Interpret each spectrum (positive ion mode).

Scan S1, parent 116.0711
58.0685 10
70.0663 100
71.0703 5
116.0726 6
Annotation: Composition C5H10NO2+; not identified further. May be an in-source fragment. Estimated probability 0.92. Elutes at 0.3 min.
Annotated peaks: 70.0663: C4H8N+ loss of CH2O2

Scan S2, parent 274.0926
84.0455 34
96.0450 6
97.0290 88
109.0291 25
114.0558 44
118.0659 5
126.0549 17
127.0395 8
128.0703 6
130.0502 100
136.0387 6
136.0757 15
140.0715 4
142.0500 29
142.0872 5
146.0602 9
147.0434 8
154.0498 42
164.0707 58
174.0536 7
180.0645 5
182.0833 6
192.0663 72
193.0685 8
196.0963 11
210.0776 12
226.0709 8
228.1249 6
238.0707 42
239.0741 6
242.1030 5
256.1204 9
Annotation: Ion C11H16NO7+, likely [M+H]+ of C11H15NO7; structure open. Class: Carboxylic acids and derivatives. Estimated probability 0.75. Elutes at 0.3 min.
Structure candidates for C11H17NO8 [M+H-H2O]+, most likely first: O=C(O)C1CCC(=O)N1CC1(O)OCC(O)C(O)C1O (8%) | N-Fructosyl pyroglutamate, O=C(O)C1CCC(=O)N1CC1(O)OC(CO)C(O)C1O (7%) | other (85%)
Annotated peaks: 84.0455: C4H6NO+ | 96.0450: C5H6NO+ | 97.0290: C5H5O2+ | 109.0291: C6H5O2+ | 114.0558: C5H8NO2+ | 118.0659: C8H8N+ | 126.0549: C6H8NO2+ | 127.0395: C6H7O3+ | 128.0703: C6H10NO2+ | 130.0502: C5H8NO3+ | 136.0757: C8H10NO+ | 140.0715: C7H10NO2+ | 142.0500: C6H8NO3+ | 142.0872: C7H12NO2+ | 146.0602: C9H8NO+ | 154.0498: C7H8NO3+ | 164.0707: C9H10NO2+ | 192.0663: C10H10NO3+ loss of CH6O4 | 210.0776: C10H12NO4+ loss of CH2O2 + H2O | 226.0709: C10H12NO5+ loss of CH4O2 | 238.0707: C11H12NO5+ loss of 2 H2O

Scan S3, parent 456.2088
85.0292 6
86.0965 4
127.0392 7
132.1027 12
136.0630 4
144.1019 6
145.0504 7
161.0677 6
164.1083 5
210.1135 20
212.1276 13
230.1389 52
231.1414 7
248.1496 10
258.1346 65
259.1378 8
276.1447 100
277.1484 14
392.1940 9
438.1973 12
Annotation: Ion C18H34NO12+, likely [M+H]+ of C18H33NO12; structure open. Estimated probability 0.98. Elutes at 0.4 min.
Structure candidates for C18H33NO12 [M+H]+, most likely first: CC(C)CC(NCC1(O)OCC(O)C(OC2OC(CO)C(O)C(O)C2O)C1O)C(=O)O (23%) | CC(C)CC(NCC1(O)OC(CO)C(OC2OC(CO)C(O)C(O)C2O)C1O)C(=O)O (13%) | other (64%)
Annotated peaks: 85.0292: C4H5O2+ | 86.0965: C5H12N+ | 127.0392: C6H7O3+ | 132.1027: C6H14NO2+ | 144.1019: C7H14NO2+ | 145.0504: C6H9O4+ | 164.1083: C10H14NO+ | 210.1135: C11H16NO3+ | 230.1389: C11H20NO4+ | 248.1496: C11H22NO5+ | 258.1346: C12H20NO5+ | 276.1447: C12H22NO6+ | 392.1940: C17H30NO9+ loss of CH2O2 + H2O | 438.1973: C18H32NO11+ loss of H2O

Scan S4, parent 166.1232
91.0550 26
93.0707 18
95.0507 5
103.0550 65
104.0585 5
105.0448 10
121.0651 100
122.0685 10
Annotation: Composition C10H16NO+; not identified further. Estimated probability 1.00. Elutes at 0.4 min.
Annotated peaks: 91.0550: C7H7+ loss of C3H9NO | 93.0707: C7H9+ loss of C3H7NO | 103.0550: C8H7+ loss of C2H9NO | 121.0651: C8H9O+ loss of C2H7N

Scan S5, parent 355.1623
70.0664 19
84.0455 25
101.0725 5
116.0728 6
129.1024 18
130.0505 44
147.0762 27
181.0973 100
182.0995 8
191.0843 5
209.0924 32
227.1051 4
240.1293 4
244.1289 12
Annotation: Ion C15H23N4O6+, likely [M+H]+ of C15H22N4O6; structure open. Estimated probability 0.92. Elutes at 0.4 min.
Structure candidates, most likely first: NC(=O)CCC(NC(=O)C1CCCN1C(=O)C1CCC(=O)N1)C(=O)O as [M+H]+ (in silico) (19%) | Glu-Pro-Gln, NC(=O)CCC(NC(=O)C1CCCN1C(=O)C(N)CCC(=O)O)C(=O)O as [M+H-H2O]+ (9%) | other (72%)
Annotated peaks: 84.0455: C4H6NO+ | 129.1024: C6H13N2O+ | 130.0505: C5H8NO3+ | 147.0762: C5H11N2O3+ | 181.0973: C9H13N2O2+ | 209.0924: C10H13N2O3+ | 244.1289: C10H18N3O4+

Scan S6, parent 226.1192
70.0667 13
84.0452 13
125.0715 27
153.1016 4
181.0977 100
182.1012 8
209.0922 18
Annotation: Ion C10H16N3O3+, likely [M+H]+ of C10H15N3O3; structure open. Class: Carboxylic acids and derivatives. Estimated probability 0.81. Elutes at 0.4 min.
Structure candidates, most likely first: NC(=O)CCC1NC(=O)C2CCCN2C1=O as [M+H]+ (in silico) (17%) | NC(=O)C1CCC(=O)N2CCCC2C(=O)N1 as [M+H]+ (6%) | 1,7-diazatricyclo[7.3.0.03,7]dodecane-2,6,8-trione, O=C1C2CCC(=O)N2C(=O)C2CCCN12 as [M+NH4]+ (3%) | other (74%)
Annotated peaks: 84.0452: C4H6NO+ | 125.0715: C6H9N2O+ | 181.0977: C9H13N2O2+ loss of CH3NO | 209.0922: C10H13N2O3+ loss of NH3

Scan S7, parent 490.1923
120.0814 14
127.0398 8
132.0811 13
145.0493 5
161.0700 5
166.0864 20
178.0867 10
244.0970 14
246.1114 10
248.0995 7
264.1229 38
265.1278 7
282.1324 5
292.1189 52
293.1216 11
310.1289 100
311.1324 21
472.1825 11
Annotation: Ion C21H32NO12+, likely [M+H]+ of C21H31NO12; structure open. Class: Carboxylic acids and derivatives. Estimated probability 0.99. Elutes at 0.5 min.
Structure candidates for C21H31NO12 [M+H]+, most likely first: O=C(O)C(Cc1ccccc1)NCC1(O)OCC(O)C(OC2OC(CO)C(O)C(O)C2O)C1O (24%) | O=C(O)C(Cc1ccccc1)NCC1(O)OC(CO)C(OC2OC(CO)C(O)C(O)C2O)C1O (in silico) (6%) | other (70%)
Annotated peaks: 120.0814: C8H10N+ | 127.0398: C6H7O3+ | 132.0811: C9H10N+ | 145.0493: C6H9O4+ | 166.0864: C9H12NO2+ | 178.0867: C10H12NO2+ | 244.0970: C14H14NO3+ | 264.1229: C14H18NO4+ | 292.1189: C15H18NO5+ | 310.1289: C15H20NO6+ | 472.1825: C21H30NO11+ loss of H2O

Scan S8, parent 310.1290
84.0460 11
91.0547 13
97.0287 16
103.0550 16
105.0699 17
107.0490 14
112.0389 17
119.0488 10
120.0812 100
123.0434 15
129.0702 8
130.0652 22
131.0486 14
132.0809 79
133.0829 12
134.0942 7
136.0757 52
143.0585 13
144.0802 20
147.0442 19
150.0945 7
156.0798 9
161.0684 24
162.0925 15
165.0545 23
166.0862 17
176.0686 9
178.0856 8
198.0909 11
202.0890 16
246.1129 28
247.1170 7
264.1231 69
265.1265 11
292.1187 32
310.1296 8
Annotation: Composition C15H20NO6+; not identified further. Class: Carboxylic acids and derivatives. Estimated probability 0.99. Elutes at 0.5 min.
Annotated peaks: 91.0547: C7H7+ | 97.0287: C5H5O2+ | 103.0550: C8H7+ | 105.0699: C8H9+ | 107.0490: C7H7O+ | 112.0389: C5H6NO2+ | 119.0488: C8H7O+ | 120.0812: C8H10N+ | 129.0702: C10H9+ | 130.0652: C9H8N+ | 131.0486: C9H7O+ | 132.0809: C9H10N+ | 136.0757: C8H10NO+ | 147.0442: C9H7O2+ | 162.0925: C10H12NO+ | 165.0545: C9H9O3+ | 166.0862: C9H12NO2+ | 246.1129: C14H16NO3+ loss of CH2O2 + H2O | 264.1231: C14H18NO4+ loss of CH2O2 | 292.1187: C15H18NO5+ loss of H2O | 310.1296: C15H20NO6+ precursor

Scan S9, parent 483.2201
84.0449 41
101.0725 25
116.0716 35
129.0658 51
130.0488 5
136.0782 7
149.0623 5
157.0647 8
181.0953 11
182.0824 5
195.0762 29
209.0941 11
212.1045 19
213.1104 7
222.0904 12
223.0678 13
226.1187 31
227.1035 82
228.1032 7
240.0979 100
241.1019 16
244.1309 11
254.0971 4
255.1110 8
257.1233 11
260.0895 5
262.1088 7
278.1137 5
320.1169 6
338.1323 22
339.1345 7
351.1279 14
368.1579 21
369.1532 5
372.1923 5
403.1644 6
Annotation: Ion C20H31N6O8+, likely [M+H]+ of C20H30N6O8; structure open. Estimated probability 0.92. Elutes at 0.5 min.
Structure candidates for C20H30N6O8 [M+H]+, most likely first: NC(=O)CCC(NC(=O)C1CCC(=O)N1)C(=O)NC(CCC(N)=O)C(=O)N1CCCC1C(=O)O (in silico) (20%) | other (80%)
Annotated peaks: 84.0449: C4H6NO+ | 116.0716: C5H10NO2+ | 129.0658: C5H9N2O2+ | 157.0647: C11H9O+ | 182.0824: C9H12NO3+ | 195.0762: C9H11N2O3+ | 212.1045: C9H14N3O3+ | 223.0678: C5H11N4O6+ | 226.1187: C10H16N3O3+ | 228.1032: C14H14NO2+ | 240.0979: C10H14N3O4+ | 244.1309: C10H18N3O4+ | 257.1233: C9H21O8+ | 260.0895: C9H14N3O6+ | 278.1137: C13H16N3O4+ | 338.1323: C10H20N5O8+ | 351.1279: C10H19N6O8+ | 368.1579: C15H22N5O6+ | 369.1532: C14H21N6O6+ | 403.1644: C19H23N4O6+ loss of CH8N2O2

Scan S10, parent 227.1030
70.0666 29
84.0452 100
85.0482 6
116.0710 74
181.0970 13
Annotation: C10H14N2O4, seen as [M+H]+. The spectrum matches PyroGlu-Pro, C1(=O)CCC(C(=O)N2CCCC2C(=O)O)N1 (MSI level 2). Belongs to Organic acids and derivatives / Carboxylic acids and derivatives. Possibly an in-source product of S9. Elutes at 0.6 min.
Annotated peaks: 84.0452: C4H6NO+ from *C1CCC(=O)N1 | 116.0710: C5H10NO2+ | 181.0970: C9H13N2O2+ loss of CH2O2

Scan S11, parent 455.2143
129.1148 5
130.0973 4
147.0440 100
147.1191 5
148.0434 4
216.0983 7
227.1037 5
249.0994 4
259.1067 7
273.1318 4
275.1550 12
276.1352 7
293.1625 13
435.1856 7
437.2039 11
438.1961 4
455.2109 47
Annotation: Ion C20H31N4O8+, likely [M+H]+ of C20H30N4O8; structure open. Estimated probability 0.94. Elutes at 0.6 min.
Annotated peaks: 129.1148: C5H13N4+ | 130.0973: C5H12N3O+ | 147.0440: C9H7O2+ | 216.0983: C8H14N3O4+ | 227.1037: C10H15N2O4+ | 249.0994: C11H13N4O3+ | 275.1550: C19H19N2+ | 276.1352: C14H18N3O3+ | 293.1625: C14H21N4O3+ | 437.2039: C20H29N4O7+ loss of H2O | 455.2109: C20H31N4O8+ precursor

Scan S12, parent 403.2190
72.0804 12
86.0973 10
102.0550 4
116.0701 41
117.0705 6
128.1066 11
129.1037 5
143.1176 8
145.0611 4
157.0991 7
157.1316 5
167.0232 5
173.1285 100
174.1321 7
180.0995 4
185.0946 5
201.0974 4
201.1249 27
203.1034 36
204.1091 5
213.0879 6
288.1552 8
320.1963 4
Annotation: Ion C17H31N4O7+, likely [M+H]+ of C17H30N4O7; structure open. Class: Polypeptides. Estimated probability 0.97. Elutes at 0.7 min.
Annotated peaks: 72.0804: C4H10N+ | 86.0973: C5H12N+ | 102.0550: C4H8NO2+ | 116.0701: C5H10NO2+ | 128.1066: C7H14NO+ | 143.1176: C7H15N2O+ | 145.0611: C5H9N2O3+ | 173.1285: C8H17N2O2+ | 201.1249: C9H17N2O3+ | 203.1034: C8H15N2O4+ | 213.0879: C9H13N2O4+ | 288.1552: C12H22N3O5+

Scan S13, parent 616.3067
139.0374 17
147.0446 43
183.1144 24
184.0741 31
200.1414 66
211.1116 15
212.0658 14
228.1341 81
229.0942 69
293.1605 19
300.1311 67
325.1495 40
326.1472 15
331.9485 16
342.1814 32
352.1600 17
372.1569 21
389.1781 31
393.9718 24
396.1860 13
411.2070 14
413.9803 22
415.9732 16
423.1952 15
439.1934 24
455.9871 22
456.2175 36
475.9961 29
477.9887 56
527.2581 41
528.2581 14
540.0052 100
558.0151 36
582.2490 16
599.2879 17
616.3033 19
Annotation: No confident match or formula. Elutes at 0.7 min.

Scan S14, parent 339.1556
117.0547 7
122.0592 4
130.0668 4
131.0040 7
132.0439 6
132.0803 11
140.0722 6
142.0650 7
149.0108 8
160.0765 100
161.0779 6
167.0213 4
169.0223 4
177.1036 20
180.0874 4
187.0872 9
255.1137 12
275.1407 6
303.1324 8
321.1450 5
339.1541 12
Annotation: Ion C16H23N2O6+, likely [M+H]+ of C16H22N2O6; structure open. Class: Indoles and derivatives. Estimated probability 0.94. Elutes at 0.7 min.
Structure candidates for C16H22N2O6 [M+H]+, most likely first: Desoxyfructo-serotonin, O=C(CNCCc1c[nH]c2ccc(O)cc12)C(O)C(O)C(O)CO (12%) | O=C(NCCc1c[nH]c2ccc(O)cc12)C(O)CC(O)C(O)CO (in silico) (5%) | Oc1ccc2[nH]cc(CCNCC3(O)OCC(O)C(O)C3O)c2c1 (3%) | other (80%)
Annotated peaks: 117.0547: C5H9O3+ | 132.0439: C8H6NO+ | 132.0803: C9H10N+ | 142.0650: C10H8N+ | 160.0765: C10H10NO+ | 177.1036: C10H13N2O+ | 180.0874: C6H14NO5+ | 187.0872: C11H11N2O+ | 255.1137: C15H15N2O2+ loss of CH8O4 | 275.1407: C15H19N2O3+ loss of CH2O2 + H2O | 321.1450: C16H21N2O5+ loss of H2O | 339.1541: C16H23N2O6+ precursor

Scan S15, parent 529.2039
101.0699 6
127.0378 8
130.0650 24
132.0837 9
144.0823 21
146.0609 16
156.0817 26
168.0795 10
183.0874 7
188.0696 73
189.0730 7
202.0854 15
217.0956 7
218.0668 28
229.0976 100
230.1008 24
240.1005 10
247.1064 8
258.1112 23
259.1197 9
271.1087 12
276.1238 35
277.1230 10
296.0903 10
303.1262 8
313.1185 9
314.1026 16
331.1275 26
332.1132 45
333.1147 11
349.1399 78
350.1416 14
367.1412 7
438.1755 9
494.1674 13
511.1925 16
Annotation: Ion C23H33N2O12+, likely [M+H]+ of C23H32N2O12; structure open. Estimated probability 0.99. Elutes at 0.8 min.
Annotated peaks: 130.0650: C9H8N+ | 146.0609: C9H8NO+ | 156.0817: C11H10N+ | 183.0874: C6H15O6+ | 218.0668: C8H12NO6+ | 229.0976: C13H13N2O2+ | 258.1112: C12H18O6+• | 259.1197: C12H19O6+ | 271.1087: C15H15N2O3+ | 276.1238: C15H18NO4+ | 277.1230: C19H17O2+ | 331.1275: C14H21NO8+• | 332.1132: C17H18NO6+ | 349.1399: C17H21N2O6+ | 367.1412: C18H23O8+ | 438.1755: C21H28NO9+ loss of C2H5NO3 | 494.1674: C23H28NO11+ loss of H2O + NH3 | 511.1925: C23H31N2O11+ loss of H2O

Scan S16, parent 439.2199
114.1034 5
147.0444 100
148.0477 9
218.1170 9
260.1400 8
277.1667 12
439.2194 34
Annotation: Ion C20H31N4O7+, likely [M+H]+ of C20H30N4O7; structure open. Class: Organooxygen compounds. Estimated probability 0.98. Elutes at 1.1 min.
Structure candidates for C20H30N4O7 [M+H]+, most likely first: N=C(N)NCCCCNC(=O)C=Cc1ccc(OC2OC(CO)C(O)C(O)C2O)cc1 (in silico) (21%) | other (79%)
Annotated peaks: 114.1034: C5H12N3+ | 147.0444: C9H7O2+ | 260.1400: C14H18N3O2+ | 277.1667: C14H21N4O2+ | 439.2194: C20H31N4O7+ precursor

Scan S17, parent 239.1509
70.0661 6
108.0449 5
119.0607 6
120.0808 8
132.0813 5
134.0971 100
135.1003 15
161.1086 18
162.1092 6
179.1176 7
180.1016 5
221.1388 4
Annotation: Composition C11H19N4O2+; not identified further. Estimated probability 0.93. Elutes at 1.2 min.
Annotated peaks: 70.0661: C4H8N+ | 108.0449: C6H6NO+ | 119.0607: C7H7N2+ | 120.0808: C8H10N+ | 132.0813: C9H10N+ | 134.0971: C9H12N+ | 161.1086: C10H13N2+ loss of CH6N2O2 | 179.1176: C10H15N2O+ loss of CH4N2O | 180.1016: C10H14NO2+ loss of CH5N3

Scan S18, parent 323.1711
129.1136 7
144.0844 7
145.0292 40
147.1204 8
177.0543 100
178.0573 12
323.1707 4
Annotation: Ion C15H23N4O4+, likely [M+H]+ of C15H22N4O4; structure open. Class: Cinnamic acids and derivatives. Estimated probability 0.97. Elutes at 1.2 min.
Structure candidates for C15H22N4O4 [M+H]+, most likely first: COc1cc(C=CC(=O)NCCC(O)CNC(=N)N)ccc1O (in silico) (11%) | COc1cc(C=CC(=O)NCC(O)CCNC(=N)N)ccc1O (in silico) (3%) | other (86%)
Annotated peaks: 129.1136: C5H13N4+ | 145.0292: C9H5O2+ | 177.0543: C10H9O3+ | 323.1707: C15H23N4O4+ precursor

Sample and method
Source given for the study: food metagenome
Acquired on: maXis
Method: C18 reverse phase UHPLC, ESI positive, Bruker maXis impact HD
Food category: beverage_alcoholic
Extract: ethanol-water (9:1)
Material: beverage
Setting: liquid
Dataset: GFOP - Food - Beverage - Data set 1
